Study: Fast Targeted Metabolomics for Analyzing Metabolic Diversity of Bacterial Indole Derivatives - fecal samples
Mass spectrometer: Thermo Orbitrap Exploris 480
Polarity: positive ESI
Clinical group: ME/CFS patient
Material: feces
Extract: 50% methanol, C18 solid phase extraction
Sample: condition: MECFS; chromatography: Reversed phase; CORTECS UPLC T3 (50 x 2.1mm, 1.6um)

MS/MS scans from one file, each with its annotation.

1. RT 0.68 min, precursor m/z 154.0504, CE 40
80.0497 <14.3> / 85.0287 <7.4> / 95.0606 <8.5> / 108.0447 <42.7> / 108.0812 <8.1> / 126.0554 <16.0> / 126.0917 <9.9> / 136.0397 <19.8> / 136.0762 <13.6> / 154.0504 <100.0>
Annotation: Fragments: 136.0397 C7H6NO2+, 126.0554 C6H8NO2+, 108.0447 C6H6NO+, 85.0287 C4H5O2+, 80.0497 C5H6N+. C7H8NO3+; most likely C7H7NO3 as [M+H]+. No structure assigned. Estimated probability 0.79.
Chance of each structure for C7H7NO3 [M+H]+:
  5-Aminosalicylic acid, Nc1ccc(O)c(C(=O)O)c1 (0.12)
  none of these (0.88)

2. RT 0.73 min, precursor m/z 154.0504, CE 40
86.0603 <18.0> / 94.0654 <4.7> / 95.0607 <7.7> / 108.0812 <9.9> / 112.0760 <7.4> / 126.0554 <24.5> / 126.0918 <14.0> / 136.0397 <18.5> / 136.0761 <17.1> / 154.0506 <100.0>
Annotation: Fragments: 136.0397 C7H6NO2+, 126.0554 C6H8NO2+. C7H8NO3+; most likely C7H7NO3 as [M+H]+. No structure assigned. Estimated probability 0.92.

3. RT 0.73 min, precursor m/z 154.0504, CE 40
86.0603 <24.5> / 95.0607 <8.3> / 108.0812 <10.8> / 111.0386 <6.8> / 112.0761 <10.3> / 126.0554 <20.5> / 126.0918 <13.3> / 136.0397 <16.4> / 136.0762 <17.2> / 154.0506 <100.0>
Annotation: Main product ions: 136.0397 C7H6NO2+, 126.0554 C6H8NO2+. C7H8NO3+; most likely C7H7NO3 as [M+H]+. No structure assigned. Estimated probability 0.92.

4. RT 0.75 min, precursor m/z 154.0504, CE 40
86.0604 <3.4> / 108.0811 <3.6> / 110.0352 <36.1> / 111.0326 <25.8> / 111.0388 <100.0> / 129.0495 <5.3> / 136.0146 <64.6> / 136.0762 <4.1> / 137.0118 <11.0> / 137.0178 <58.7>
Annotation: Unknown.

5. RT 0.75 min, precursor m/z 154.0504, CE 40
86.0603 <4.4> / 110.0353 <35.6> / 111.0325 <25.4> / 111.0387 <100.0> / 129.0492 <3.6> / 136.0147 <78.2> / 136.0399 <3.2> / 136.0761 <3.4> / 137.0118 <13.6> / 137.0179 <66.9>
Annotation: Not annotated.

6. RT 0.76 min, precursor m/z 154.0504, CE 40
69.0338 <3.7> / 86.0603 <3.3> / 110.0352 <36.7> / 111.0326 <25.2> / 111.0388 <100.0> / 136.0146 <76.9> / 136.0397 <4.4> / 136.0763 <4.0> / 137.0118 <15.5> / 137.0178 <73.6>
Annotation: No confident match or formula.

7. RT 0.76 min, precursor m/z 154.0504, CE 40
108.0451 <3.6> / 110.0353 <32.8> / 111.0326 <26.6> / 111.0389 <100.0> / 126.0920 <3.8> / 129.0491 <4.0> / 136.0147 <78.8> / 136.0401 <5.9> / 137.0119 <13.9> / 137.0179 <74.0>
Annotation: Unknown.

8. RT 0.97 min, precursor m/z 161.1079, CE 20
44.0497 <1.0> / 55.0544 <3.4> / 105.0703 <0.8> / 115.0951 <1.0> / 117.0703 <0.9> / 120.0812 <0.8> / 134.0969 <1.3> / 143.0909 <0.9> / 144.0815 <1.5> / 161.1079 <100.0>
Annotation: Peaks explained: 144.0815 C10H10N+, 134.0969 C9H12N+, 120.0812 C8H10N+, 117.0703 C9H9+, 55.0544 C4H7+, 44.0497 C2H6N+. C10H13N2+; most likely C10H12N2 as [M+H]+. No structure assigned. Estimated probability 0.88.

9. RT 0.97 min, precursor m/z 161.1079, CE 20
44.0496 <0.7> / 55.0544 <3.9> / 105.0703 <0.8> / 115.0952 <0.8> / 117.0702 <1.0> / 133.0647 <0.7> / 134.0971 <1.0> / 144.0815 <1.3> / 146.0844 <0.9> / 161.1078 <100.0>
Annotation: Fragments: 144.0815 C10H10N+, 134.0971 C9H12N+, 117.0702 C9H9+, 105.0703 C8H9+, 55.0544 C4H7+, 44.0496 C2H6N+. C10H13N2+; most likely C10H12N2 as [M+H]+. No structure assigned. Estimated probability 0.89.

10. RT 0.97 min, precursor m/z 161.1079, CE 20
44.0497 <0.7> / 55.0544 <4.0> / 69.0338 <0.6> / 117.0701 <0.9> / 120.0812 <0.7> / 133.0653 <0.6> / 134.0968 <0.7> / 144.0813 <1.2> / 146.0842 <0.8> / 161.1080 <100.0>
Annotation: Fragment formulas: 144.0813 C10H10N+, 117.0701 C9H9+, 55.0544 C4H7+. C10H13N2+; most likely C10H12N2 as [M+H]+. No structure assigned. Estimated probability 0.87.

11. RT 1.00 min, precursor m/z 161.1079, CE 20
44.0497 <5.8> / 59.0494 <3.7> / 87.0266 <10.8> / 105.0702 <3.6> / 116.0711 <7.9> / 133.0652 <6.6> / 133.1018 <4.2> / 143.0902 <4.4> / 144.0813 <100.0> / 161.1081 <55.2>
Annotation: Assigned ions: 144.0813 C10H10N+, 44.0497 C2H6N+. C10H13N2+; most likely C10H12N2 as [M+H]+. No structure assigned. Estimated probability 0.94.
Chance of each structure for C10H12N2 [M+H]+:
  Tryptamine, NCCc1c[nH]c2ccccc12 (0.22)
  tolazoline, c1ccc(CC2=NCCN2)cc1 (0.05)
  none of these (0.73)

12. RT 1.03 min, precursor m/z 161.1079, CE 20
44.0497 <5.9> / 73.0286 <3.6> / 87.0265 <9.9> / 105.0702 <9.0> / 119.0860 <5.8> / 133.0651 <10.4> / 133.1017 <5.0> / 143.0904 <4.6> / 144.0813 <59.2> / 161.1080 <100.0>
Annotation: Main product ions: 144.0813 C10H10N+, 105.0702 C8H9+. C10H13N2+; most likely C10H12N2 as [M+H]+. No structure assigned. Estimated probability 0.92.
Chance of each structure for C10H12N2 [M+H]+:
  Tryptamine, NCCc1c[nH]c2ccccc12 (0.09)
  tolazoline, c1ccc(CC2=NCCN2)cc1 (0.03)
  none of these (0.88)

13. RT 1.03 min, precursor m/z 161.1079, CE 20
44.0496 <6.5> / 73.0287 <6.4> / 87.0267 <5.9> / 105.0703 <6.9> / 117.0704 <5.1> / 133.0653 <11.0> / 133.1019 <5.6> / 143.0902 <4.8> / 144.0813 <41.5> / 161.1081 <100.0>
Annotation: Main product ions: 144.0813 C10H10N+, 105.0703 C8H9+, 44.0496 C2H6N+. C10H13N2+; most likely C10H12N2 as [M+H]+. No structure assigned. Estimated probability 0.92.
Chance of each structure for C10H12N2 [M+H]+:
  Tryptamine, NCCc1c[nH]c2ccccc12 (0.09)
  tolazoline, c1ccc(CC2=NCCN2)cc1 (0.03)
  none of these (0.88)

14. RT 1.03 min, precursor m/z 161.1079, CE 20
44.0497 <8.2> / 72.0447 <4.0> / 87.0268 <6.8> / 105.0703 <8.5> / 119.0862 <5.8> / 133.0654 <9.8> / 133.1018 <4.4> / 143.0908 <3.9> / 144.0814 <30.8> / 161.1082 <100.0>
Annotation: Fragment formulas: 144.0814 C10H10N+, 119.0862 C9H11+, 105.0703 C8H9+, 44.0497 C2H6N+. C10H13N2+; most likely C10H12N2 as [M+H]+. No structure assigned. Estimated probability 0.91.
Chance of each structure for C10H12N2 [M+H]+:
  Tryptamine, NCCc1c[nH]c2ccccc12 (0.09)
  tolazoline, c1ccc(CC2=NCCN2)cc1 (0.03)
  none of these (0.88)

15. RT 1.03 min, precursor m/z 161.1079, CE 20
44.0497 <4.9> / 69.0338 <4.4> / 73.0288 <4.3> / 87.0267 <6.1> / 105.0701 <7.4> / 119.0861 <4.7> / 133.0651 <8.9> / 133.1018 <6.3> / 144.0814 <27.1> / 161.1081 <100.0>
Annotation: Fragment formulas: 144.0814 C10H10N+, 119.0861 C9H11+, 105.0701 C8H9+, 44.0497 C2H6N+. C10H13N2+; most likely C10H12N2 as [M+H]+. No structure assigned. Estimated probability 0.93.
Chance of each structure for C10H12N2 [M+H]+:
  Tryptamine, NCCc1c[nH]c2ccccc12 (0.09)
  tolazoline, c1ccc(CC2=NCCN2)cc1 (0.03)
  none of these (0.88)

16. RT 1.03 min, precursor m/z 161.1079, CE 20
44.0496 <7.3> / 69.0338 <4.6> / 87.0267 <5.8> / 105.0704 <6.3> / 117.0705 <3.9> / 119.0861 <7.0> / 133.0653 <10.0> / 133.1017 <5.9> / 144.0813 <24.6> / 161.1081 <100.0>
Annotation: Fragments: 144.0813 C10H10N+, 119.0861 C9H11+, 117.0705 C9H9+, 105.0704 C8H9+, 44.0496 C2H6N+. C10H13N2+; most likely C10H12N2 as [M+H]+. No structure assigned. Estimated probability 0.91.
Chance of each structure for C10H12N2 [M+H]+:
  Tryptamine, NCCc1c[nH]c2ccccc12 (0.09)
  tolazoline, c1ccc(CC2=NCCN2)cc1 (0.03)
  none of these (0.88)

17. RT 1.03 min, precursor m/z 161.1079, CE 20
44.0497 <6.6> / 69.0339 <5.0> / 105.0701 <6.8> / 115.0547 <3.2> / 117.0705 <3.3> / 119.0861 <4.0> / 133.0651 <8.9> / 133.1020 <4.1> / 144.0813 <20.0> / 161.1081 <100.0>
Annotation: Main product ions: 144.0813 C10H10N+, 119.0861 C9H11+, 117.0705 C9H9+, 115.0547 C9H7+, 105.0701 C8H9+, 44.0497 C2H6N+. C10H13N2+; most likely C10H12N2 as [M+H]+. No structure assigned. Estimated probability 0.91.
Chance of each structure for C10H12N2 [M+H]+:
  Tryptamine, NCCc1c[nH]c2ccccc12 (0.09)
  tolazoline, c1ccc(CC2=NCCN2)cc1 (0.03)
  none of these (0.88)

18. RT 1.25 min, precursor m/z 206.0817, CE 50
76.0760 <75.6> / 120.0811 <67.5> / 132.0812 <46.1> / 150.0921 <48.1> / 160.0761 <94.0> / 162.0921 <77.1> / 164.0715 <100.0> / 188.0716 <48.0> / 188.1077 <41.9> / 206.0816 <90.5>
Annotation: Assigned ions: 164.0715 C9H10NO2+, 162.0921 C10H12NO+, 160.0761 C10H10NO+. Composition C11H12NO3+; not identified further. Estimated probability 1.00.

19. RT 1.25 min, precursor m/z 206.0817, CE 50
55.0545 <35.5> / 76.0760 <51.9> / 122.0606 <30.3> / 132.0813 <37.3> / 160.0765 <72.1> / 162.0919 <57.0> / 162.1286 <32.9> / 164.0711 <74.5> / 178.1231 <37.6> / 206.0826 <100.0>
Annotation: Main product ions: 164.0711 C9H10NO2+, 160.0765 C10H10NO+. Composition C11H12NO3+; not identified further. Estimated probability 1.00.

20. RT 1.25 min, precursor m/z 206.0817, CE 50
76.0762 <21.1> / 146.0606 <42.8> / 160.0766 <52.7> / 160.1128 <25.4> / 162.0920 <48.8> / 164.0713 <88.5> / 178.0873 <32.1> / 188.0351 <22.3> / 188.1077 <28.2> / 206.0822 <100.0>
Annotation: Main product ions: 164.0713 C9H10NO2+, 162.0920 C10H12NO+, 160.0766 C10H10NO+, 146.0606 C9H8NO+. Composition C11H12NO3+; not identified further. Estimated probability 1.00.

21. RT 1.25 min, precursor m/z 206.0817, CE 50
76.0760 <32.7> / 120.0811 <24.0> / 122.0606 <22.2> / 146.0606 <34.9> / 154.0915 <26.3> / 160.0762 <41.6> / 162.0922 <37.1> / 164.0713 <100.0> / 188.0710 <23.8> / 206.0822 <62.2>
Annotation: Fragment formulas: 164.0713 C9H10NO2+, 160.0762 C10H10NO+. Composition C11H12NO3+; not identified further. Estimated probability 0.98.
Chance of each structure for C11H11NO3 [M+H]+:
  1-methyl-2-oxo-3,4-dihydroquinoline-6-carboxylic acid, CN1C(=O)CCc2cc(C(=O)O)ccc21 (0.18)
  none of these (0.82)

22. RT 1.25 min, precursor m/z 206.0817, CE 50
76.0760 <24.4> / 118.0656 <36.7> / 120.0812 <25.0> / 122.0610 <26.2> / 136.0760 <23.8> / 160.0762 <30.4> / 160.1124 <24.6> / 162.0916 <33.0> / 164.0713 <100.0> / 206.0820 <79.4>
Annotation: Fragment formulas: 164.0713 C9H10NO2+, 118.0656 C8H8N+. Composition C11H12NO3+; not identified further. Estimated probability 1.00.

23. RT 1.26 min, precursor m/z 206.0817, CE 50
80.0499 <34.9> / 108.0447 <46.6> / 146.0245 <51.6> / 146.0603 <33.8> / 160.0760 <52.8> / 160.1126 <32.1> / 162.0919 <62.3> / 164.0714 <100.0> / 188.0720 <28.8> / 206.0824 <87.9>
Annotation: Main product ions: 164.0714 C9H10NO2+, 162.0919 C10H12NO+, 160.0760 C10H10NO+, 108.0447 C6H6NO+. Composition C11H12NO3+; not identified further. Estimated probability 0.99.

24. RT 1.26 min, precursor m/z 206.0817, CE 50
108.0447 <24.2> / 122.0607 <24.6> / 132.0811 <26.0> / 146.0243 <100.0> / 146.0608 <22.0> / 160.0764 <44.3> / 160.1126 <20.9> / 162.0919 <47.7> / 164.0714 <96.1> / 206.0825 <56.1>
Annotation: Peaks explained: 164.0714 C9H10NO2+, 162.0919 C10H12NO+, 160.0764 C10H10NO+, 132.0811 C9H10N+. Composition C11H12NO3+; not identified further. Estimated probability 0.99.

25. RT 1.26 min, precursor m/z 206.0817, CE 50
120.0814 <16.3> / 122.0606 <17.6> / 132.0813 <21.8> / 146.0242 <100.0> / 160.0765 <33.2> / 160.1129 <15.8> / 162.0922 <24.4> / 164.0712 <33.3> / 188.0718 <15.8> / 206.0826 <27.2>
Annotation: Fragments: 164.0712 C9H10NO2+, 160.0765 C10H10NO+. Composition C11H12NO3+; not identified further. Estimated probability 0.99.

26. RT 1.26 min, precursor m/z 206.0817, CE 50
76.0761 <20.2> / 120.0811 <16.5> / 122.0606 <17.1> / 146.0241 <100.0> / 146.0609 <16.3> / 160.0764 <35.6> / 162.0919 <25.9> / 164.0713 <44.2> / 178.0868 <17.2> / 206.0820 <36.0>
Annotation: Fragment formulas: 178.0868 C10H12NO2+, 164.0713 C9H10NO2+, 162.0919 C10H12NO+, 160.0764 C10H10NO+. Composition C11H12NO3+; not identified further. Estimated probability 0.99.

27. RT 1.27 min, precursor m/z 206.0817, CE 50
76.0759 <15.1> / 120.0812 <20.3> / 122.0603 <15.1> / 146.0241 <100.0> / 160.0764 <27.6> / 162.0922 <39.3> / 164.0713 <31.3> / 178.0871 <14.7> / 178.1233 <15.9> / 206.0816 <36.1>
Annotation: Fragment formulas: 164.0713 C9H10NO2+, 162.0922 C10H12NO+, 160.0764 C10H10NO+. Composition C11H12NO3+; not identified further. Estimated probability 0.99.

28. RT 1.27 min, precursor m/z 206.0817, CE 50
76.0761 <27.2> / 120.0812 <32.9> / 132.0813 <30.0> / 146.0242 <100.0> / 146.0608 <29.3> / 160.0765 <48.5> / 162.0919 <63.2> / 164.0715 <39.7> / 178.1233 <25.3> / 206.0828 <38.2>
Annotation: Peaks explained: 164.0715 C9H10NO2+, 162.0919 C10H12NO+, 160.0765 C10H10NO+, 120.0812 C8H10N+. Composition C11H12NO3+; not identified further. Estimated probability 0.99.

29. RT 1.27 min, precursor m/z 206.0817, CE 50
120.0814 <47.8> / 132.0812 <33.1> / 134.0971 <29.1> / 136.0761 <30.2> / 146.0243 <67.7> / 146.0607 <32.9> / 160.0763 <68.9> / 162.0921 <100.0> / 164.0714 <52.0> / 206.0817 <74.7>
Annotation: Fragments: 164.0714 C9H10NO2+, 162.0921 C10H12NO+, 160.0763 C10H10NO+, 120.0814 C8H10N+. Composition C11H12NO3+; not identified further. Estimated probability 1.00.

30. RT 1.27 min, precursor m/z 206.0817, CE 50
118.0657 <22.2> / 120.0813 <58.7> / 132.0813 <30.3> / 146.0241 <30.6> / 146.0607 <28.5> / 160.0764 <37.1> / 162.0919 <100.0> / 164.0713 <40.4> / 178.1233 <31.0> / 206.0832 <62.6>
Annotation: Fragment formulas: 164.0713 C9H10NO2+, 162.0919 C10H12NO+, 160.0764 C10H10NO+, 146.0607 C9H8NO+, 132.0813 C9H10N+, 120.0813 C8H10N+. C11H12NO3+; most likely C11H11NO3 as [M+H]+. No structure assigned. Estimated probability 0.71.

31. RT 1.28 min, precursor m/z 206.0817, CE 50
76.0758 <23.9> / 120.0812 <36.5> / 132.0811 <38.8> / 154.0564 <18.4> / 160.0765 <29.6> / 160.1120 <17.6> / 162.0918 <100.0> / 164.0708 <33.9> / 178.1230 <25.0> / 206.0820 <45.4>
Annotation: Fragment formulas: 164.0708 C9H10NO2+, 162.0918 C10H12NO+, 160.0765 C10H10NO+, 132.0811 C9H10N+, 120.0812 C8H10N+. Composition C11H12NO3+; not identified further. Estimated probability 1.00.

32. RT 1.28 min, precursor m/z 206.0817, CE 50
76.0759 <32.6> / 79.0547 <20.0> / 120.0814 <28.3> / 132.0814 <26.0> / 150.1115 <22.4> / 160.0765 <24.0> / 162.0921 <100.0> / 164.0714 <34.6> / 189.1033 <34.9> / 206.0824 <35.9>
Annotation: Fragments: 164.0714 C9H10NO2+, 162.0921 C10H12NO+. Composition C11H12NO3+; not identified further. Estimated probability 0.93.

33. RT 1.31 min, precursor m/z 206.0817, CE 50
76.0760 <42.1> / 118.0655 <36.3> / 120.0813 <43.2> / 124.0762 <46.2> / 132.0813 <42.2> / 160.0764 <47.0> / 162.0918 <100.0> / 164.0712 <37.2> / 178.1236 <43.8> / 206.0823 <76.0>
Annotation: Fragment formulas: 162.0918 C10H12NO+, 160.0764 C10H10NO+, 124.0762 C7H10NO+. C11H12NO3+; most likely C11H11NO3 as [M+H]+. No structure assigned. Estimated probability 0.84.
Chance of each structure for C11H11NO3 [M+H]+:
  Indolelactic acid, O=C(O)C(O)Cc1c[nH]c2ccccc12 (0.29)
  none of these (0.71)

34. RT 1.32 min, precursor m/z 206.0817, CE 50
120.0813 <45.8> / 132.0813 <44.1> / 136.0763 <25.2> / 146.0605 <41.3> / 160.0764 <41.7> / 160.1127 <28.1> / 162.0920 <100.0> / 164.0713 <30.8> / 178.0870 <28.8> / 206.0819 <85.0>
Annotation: Fragment formulas: 162.0920 C10H12NO+, 120.0813 C8H10N+. C11H12NO3+; most likely C11H11NO3 as [M+H]+. No structure assigned. Estimated probability 0.81.

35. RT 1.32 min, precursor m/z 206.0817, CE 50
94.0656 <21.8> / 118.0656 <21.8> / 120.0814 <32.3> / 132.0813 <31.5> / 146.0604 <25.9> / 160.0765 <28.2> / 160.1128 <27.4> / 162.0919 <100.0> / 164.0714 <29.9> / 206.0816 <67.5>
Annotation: Assigned ions: 162.0919 C10H12NO+, 132.0813 C9H10N+, 120.0814 C8H10N+. C11H12NO3+; most likely C11H11NO3 as [M+H]+. No structure assigned. Estimated probability 0.81.

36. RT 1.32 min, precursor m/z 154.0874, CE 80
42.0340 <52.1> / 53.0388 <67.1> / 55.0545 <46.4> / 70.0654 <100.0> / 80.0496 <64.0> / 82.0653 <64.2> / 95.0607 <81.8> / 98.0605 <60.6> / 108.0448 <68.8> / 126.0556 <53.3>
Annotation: Composition C8H12NO2+; not identified further. Estimated probability 0.92.

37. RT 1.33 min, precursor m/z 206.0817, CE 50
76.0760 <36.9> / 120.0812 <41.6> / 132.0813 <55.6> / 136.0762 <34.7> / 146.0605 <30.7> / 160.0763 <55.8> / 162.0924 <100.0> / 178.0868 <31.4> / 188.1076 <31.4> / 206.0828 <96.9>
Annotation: Fragment formulas: 162.0924 C10H12NO+, 160.0763 C10H10NO+, 132.0813 C9H10N+. C11H12NO3+; most likely C11H11NO3 as [M+H]+. No structure assigned. Estimated probability 0.81.

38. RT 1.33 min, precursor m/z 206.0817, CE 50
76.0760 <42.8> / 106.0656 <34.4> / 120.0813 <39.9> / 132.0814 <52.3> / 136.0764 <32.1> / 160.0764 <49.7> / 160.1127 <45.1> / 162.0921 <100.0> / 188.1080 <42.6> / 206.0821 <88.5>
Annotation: Main product ions: 162.0921 C10H12NO+, 132.0814 C9H10N+. C11H12NO3+; most likely C11H11NO3 as [M+H]+. No structure assigned. Estimated probability 0.82.
